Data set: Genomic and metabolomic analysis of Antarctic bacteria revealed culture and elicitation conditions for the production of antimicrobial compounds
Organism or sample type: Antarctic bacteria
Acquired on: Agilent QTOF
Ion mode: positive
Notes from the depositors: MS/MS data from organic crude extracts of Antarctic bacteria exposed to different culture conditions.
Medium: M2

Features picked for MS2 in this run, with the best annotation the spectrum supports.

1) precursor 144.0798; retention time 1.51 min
strong (>30%): 63.022 [C5H3+ (C5H7N lost)] 89.038 [C7H5+ (C3H5N lost)] 51.022 [C4H3+ (C6H7N lost)] 65.038 [C5H5+ (C5H5N lost)]
medium (5-30%): 90.042 77.037 [C6H5+ (C4H5N lost)] 115.051 73.006 74.013 64.027 50.015 87.021 91.053 [C7H7+ (C3H3N lost)] 62.012 117.054 85.005 78.044 61.008 52.027 98.015
weak (<5%): 76.026 75.022
What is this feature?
The ion is C10H10N+. Likely class: Quinolines and derivatives.

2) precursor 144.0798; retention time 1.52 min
strong (>30%): 51.022 [C4H3+ (C6H7N lost)] 63.022 [C5H3+ (C5H7N lost)] 89.037 [C7H5+ (C3H5N lost)] 65.039 [C5H5+ (C5H5N lost)] 74.012 90.044
medium (5-30%): 126.045 62.015 115.053 [C9H7+ (CH3N lost)] 50.013 93.055 52.015 77.036 100.023 128.044 64.031 116.053 87.022 66.045 75.023 142.060 52.049 76.031
weak (<5%): 52.966
What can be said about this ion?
The ion is C10H10N+.

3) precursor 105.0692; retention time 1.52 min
strong (>30%): 50.014 51.022 [C4H3+ (C4H6 lost)]
medium (5-30%): 62.014 74.014 53.032 73.006 52.032
weak (<5%): 63.021
Annotation?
The ion is C8H9+.

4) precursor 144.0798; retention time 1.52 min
strong (>30%): 63.022 [C5H3+ (C5H7N lost)] 51.021 [C4H3+ (C6H7N lost)] 89.037 [C7H5+ (C3H5N lost)] 74.013
medium (5-30%): 77.036 62.014 65.037 [C5H5+ (C5H5N lost)] 91.052 50.014 116.056 115.056 64.024 52.026 67.041 88.032 98.008 90.037
weak (<5%): 76.029 141.052
Identity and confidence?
The ion is C10H10N+.

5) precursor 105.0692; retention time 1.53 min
strong (>30%): 51.022 [C4H3+ (C4H6 lost)] 50.014
medium (5-30%): 73.005 74.014 61.006
weak (<5%): 50.070
Identity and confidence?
The ion is C8H9+.

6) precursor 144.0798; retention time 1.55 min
strong (>30%): 51.022 [C4H3+ (C6H7N lost)] 63.022 [C5H3+ (C5H7N lost)] 89.037 [C7H5+ (C3H5N lost)]
medium (5-30%): 62.014 101.041 77.038 [C6H5+ (C4H5N lost)] 115.054 [C9H7+ (CH3N lost)] 50.013 75.023 51.056 52.031 91.052 [C7H7+ (C3H3N lost)] 86.013 53.037 87.024
weak (<5%): 90.038 65.036 102.030 64.029 140.043 74.013 76.014
Annotation?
The ion is C10H10N+. Likely class: Quinolines and derivatives.

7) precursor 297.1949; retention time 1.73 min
strong (>30%): 167.071 77.038 [C6H5+] 93.056 91.052 65.037 [C5H5+] 130.061 80.050 [C5H6N+] 168.075 166.064 [C12H8N+] 92.058 51.022 [C4H3+] 140.058 116.059
medium (5-30%): 103.050 118.064 [C8H8N+] 181.070 94.064 [C6H8N+] 67.038 108.065 120.078 139.052 117.051 184.092 179.072 177.049 96.044 [C5H6NO+] 128.049 [C9H6N+] 169.075 142.062 105.052 107.059 [C6H7N2+] 107.070 151.050 115.051 195.093 183.087
Best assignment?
Likely formula C19H24N2O ([M+H]+, ion C19H25N2O+).

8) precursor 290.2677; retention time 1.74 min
strong (>30%): 70.064 [C4H8N+] 57.071 [C4H9+] 56.048 [C3H6N+]
medium (5-30%): 98.090 140.043 259.113 130.063 123.056
Which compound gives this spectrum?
Likely formula C16H35NO3 ([M+H]+, ion C16H36NO3+).
Structure candidates for C16H35NO3 [M+H]+, most likely first: 2-[decyl-[2-(2-hydroxyethoxy)ethyl]amino]ethanol, CCCCCCCCCCN(CCO)CCOCCO (0.43); 2-[2-decoxyethyl(2-hydroxyethyl)amino]ethanol, CCCCCCCCCCOCCN(CCO)CCO (0.20); not listed (0.37)

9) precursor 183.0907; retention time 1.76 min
strong (>30%): 51.022 [C4H3+] 63.021 77.039 [C6H5+] 65.038 [C5H5+] 52.030 113.037 [C9H5+ (C3H6N2 lost)] 89.038 [C7H5+ (C5H6N2 lost)] 127.055 [C10H7+ (C2H4N2 lost)] 140.049 [C10H6N+ (C2H5N lost)] 128.055 139.051 75.022 87.021 102.040 101.037 [C8H5+ (C4H6N2 lost)] 78.038
medium (5-30%): 181.070 152.047 106.059 102.051 100.021 64.024 126.042 76.028 52.021 114.044 116.047 154.059 155.067 137.036 79.037 104.048 [C7H6N+ (C5H5N lost)] 88.028 50.014 62.012 130.056
Annotation?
Likely formula C12H10N2 ([M+H]+, ion C12H11N2+).
Structure candidates for C12H10N2 [M+H]+, most likely first: 5,10-dihydrophenazine, c1ccc2c(c1)Nc1ccccc1N2 (0.07); 9H-carbazol-3-amine, Nc1ccc2[nH]c3ccccc3c2c1 (0.05); not listed (0.88)

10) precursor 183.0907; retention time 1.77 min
strong (>30%): 63.023 [C5H3+] 139.053 [C11H7+ (CH4N2 lost)] 89.039 [C7H5+ (C5H6N2 lost)] 140.051 77.037 51.022 [C4H3+] 75.022 78.037 127.051 80.049 [C5H6N+] 113.037 [C9H5+ (C3H6N2 lost)]
medium (5-30%): 128.054 116.044 101.037 [C8H5+ (C4H6N2 lost)] 78.047 164.043 155.057 90.041 87.022 88.032 129.065 116.056 76.026 167.071 53.037 [C4H5+] 86.016 154.062 103.052 [C8H7+ (C4H4N2 lost)] 62.014 50.014 102.033 [C7H4N+ (C5H7N lost)] 126.043 138.038 67.039 112.025 52.019 [C3H2N+]
Identity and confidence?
Likely formula C12H10N2 ([M+H]+, ion C12H11N2+).
Structure candidates for C12H10N2 [M+H]+, most likely first: 5,10-dihydrophenazine, c1ccc2c(c1)Nc1ccccc1N2 (0.07); 9H-carbazol-3-amine, Nc1ccc2[nH]c3ccccc3c2c1 (0.05); not listed (0.88)

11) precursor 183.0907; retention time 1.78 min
strong (>30%): 63.021 [C5H3+] 89.038 [C7H5+ (C5H6N2 lost)] 51.022 [C4H3+] 137.034 127.053 [C10H7+ (C2H4N2 lost)] 65.038 [C5H5+] 77.039 [C6H5+] 101.036 52.029
medium (5-30%): 140.047 126.044 80.048 [C5H6N+] 154.062 74.016 88.020 139.057 75.021 61.006 53.039 [C4H5+] 114.032 116.053 62.013 164.050 102.044 166.046 86.014 152.045 112.027 90.044 117.051 79.040 87.022 103.055 [C8H7+ (C4H4N2 lost)] 113.036 105.042 52.016
Annotation?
Likely formula C12H10N2 ([M+H]+, ion C12H11N2+).
Structure candidates for C12H10N2 [M+H]+, most likely first: 5,10-dihydrophenazine, c1ccc2c(c1)Nc1ccccc1N2 (0.20); 9H-carbazol-3-amine, Nc1ccc2[nH]c3ccccc3c2c1 (0.05); not listed (0.75)

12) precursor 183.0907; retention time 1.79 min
strong (>30%): 51.022 [C4H3+] 63.021 [C5H3+] 127.054 [C10H7+ (C2H4N2 lost)] 113.038 [C9H5+ (C3H6N2 lost)]
medium (5-30%): 77.037 [C6H5+] 164.043 78.035 [C5H4N+] 89.038 [C7H5+ (C5H6N2 lost)] 140.045 128.051 74.015 75.019 115.054 [C9H7+ (C3H4N2 lost)] 65.037 [C5H5+] 87.019 102.047 153.059 64.020 61.006 152.046 138.050 52.030 126.047 76.029 141.055 112.025 80.049 [C5H6N+] 154.065 [C11H8N+ (CH3N lost)] 139.063 54.016 137.033 86.015
weak (<5%): 88.015 100.023 99.021 88.037
What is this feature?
Likely formula C12H10N2 ([M+H]+, ion C12H11N2+).
Structure candidates for C12H10N2 [M+H]+, most likely first: 5,10-dihydrophenazine, c1ccc2c(c1)Nc1ccccc1N2 (0.20); 9H-carbazol-3-amine, Nc1ccc2[nH]c3ccccc3c2c1 (0.05); not listed (0.75)

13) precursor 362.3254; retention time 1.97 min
strong (>30%): 70.065 [C4H8N+] 57.070 [C4H9+] 58.067
medium (5-30%): 55.052 68.050 [C4H6N+] 53.037 [C4H5+] 69.069 [C5H9+] 88.075 [C4H10NO+] 225.272 55.041
weak (<5%): 73.080 98.095 [C6H12N+] 102.087 222.271 240.192 106.025 112.111
Identity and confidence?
Likely formula C20H43NO4 ([M+H]+, ion C20H44NO4+). Likely class: Organonitrogen compounds.
Structure candidates for C20H43NO4 [M+H]+, most likely first: CCCCCCCCCCCCN(CCOCCO)CCOCCO (0.22); CCCCCCCCCCCCOCCOCCN(CCO)CCO (in silico) (0.05); not listed (0.73)

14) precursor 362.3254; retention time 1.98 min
strong (>30%): 70.064 [C4H8N+] 57.070 [C4H9+]
medium (5-30%): 58.065 [C3H8N+] 88.075 [C4H10NO+] 60.043 [C2H6NO+] 71.063 112.109 53.039 [C4H5+] 68.050 [C4H6N+] 71.084 [C5H11+]
weak (<5%): 324.295 89.080 102.090 72.079 56.048 55.051 246.263 103.094 84.076
Identity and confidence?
Likely formula C20H43NO4 ([M+H]+, ion C20H44NO4+).
Structure candidates for C20H43NO4 [M+H]+, most likely first: CCCCCCCCCCCCN(CCOCCO)CCOCCO (0.22); CCCCCCCCCCCCOCCOCCN(CCO)CCO (in silico) (0.05); not listed (0.73)

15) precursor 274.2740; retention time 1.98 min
strong (>30%): 70.064 [C4H8N+] 57.069 [C4H9+]
medium (5-30%): 55.053 [C4H7+] 54.031 58.063
weak (<5%): 55.017 68.052
What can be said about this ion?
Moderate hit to Lauryldiethanolamine, CCCCCCCCCCCCN(CCO)CCO; C16H35NO2 as [M+H]+. The formula is firmer than the structure. Chain, branch and double-bond positions are not determined.

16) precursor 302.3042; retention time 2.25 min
strong (>30%): 70.065 [C4H8N+] 57.071 [C4H9+] 55.053 [C4H7+] 68.048 [C4H6N+]
medium (5-30%): 145.063 154.073 88.073 203.074
Identity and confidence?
The ion is C18H40NO2+.
Structure candidates for C18H39NO2 [M+H]+, most likely first: 2,2'-(Tetradecylimino)diethanol, CCCCCCCCCCCCCCN(CCO)CCO (0.36); not listed (0.64)

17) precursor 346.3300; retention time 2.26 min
strong (>30%): 70.065 57.070 [C4H9+]
medium (5-30%): 56.053 58.071 114.088 145.080 142.064 180.079 71.081 55.041 55.053 [C4H7+] 127.053 112.109 132.095 69.032 [C4H5O+]
weak (<5%): 96.074 68.049 77.036 193.075
Best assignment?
The ion is C20H44NO3+. Likely class: Fatty Acyls.

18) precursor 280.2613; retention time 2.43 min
strong (>30%): 67.054 [C5H7+] 55.053 [C4H7+] 81.068 [C6H9+] 79.054 [C6H7+]
medium (5-30%): 77.039 [C6H5+] 93.064 51.020 101.034 91.058 143.084 82.065 [C5H8N+] 95.084 [C7H11+] 53.037 [C4H5+] 57.071 55.018 [C3H3O+] 231.090 68.939 97.093 115.052 56.055 54.031 256.091 69.072 166.053 130.076
weak (<5%): 65.034 92.054 72.043 105.070 66.041
Best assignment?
Likely formula C18H33NO ([M+H]+, ion C18H34NO+).
